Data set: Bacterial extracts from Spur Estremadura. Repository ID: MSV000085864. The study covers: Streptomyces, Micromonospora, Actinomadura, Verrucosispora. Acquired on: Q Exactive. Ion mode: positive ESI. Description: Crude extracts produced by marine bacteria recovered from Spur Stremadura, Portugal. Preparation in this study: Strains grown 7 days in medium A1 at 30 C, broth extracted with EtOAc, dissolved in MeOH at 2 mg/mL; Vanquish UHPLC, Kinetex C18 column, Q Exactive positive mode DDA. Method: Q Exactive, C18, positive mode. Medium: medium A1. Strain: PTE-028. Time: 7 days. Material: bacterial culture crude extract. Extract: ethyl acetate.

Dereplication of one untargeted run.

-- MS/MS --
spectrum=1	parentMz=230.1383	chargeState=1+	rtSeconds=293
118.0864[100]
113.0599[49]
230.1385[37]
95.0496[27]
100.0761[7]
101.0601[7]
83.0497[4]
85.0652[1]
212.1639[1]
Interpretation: Ion formula C11H20NO4+; adduct and structure open. (p = 1.00)

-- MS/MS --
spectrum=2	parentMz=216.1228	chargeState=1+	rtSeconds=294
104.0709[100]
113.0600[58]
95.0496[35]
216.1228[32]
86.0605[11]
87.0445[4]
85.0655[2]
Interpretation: Ion formula C10H18NO4+; adduct and structure open. (p = 0.99)

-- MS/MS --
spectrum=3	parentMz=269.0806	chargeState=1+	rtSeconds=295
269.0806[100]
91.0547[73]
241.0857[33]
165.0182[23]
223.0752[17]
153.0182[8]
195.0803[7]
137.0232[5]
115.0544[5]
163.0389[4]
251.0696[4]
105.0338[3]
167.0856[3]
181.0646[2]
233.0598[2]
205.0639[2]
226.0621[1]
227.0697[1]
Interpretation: Ion formula C16H13O4+; adduct and structure open. (p = 1.00)

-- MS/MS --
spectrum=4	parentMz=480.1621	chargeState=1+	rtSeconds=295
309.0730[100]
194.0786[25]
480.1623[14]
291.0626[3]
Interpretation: C24H27NNaO8+; most likely C24H27NO8 as [M+Na]+. No structure assigned. (p = 0.99).
Ranked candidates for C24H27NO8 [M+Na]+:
  CC(=O)NC1CC(Oc2cc(CO)c3c(c2O)OC(c2ccccc2)CC3=O)OC(C)C1O (in silico) 17%
  other 83%

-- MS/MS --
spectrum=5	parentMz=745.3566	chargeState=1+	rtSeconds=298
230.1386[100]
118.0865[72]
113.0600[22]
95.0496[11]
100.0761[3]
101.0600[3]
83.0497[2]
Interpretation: Level 4: C26H57N4O20+.
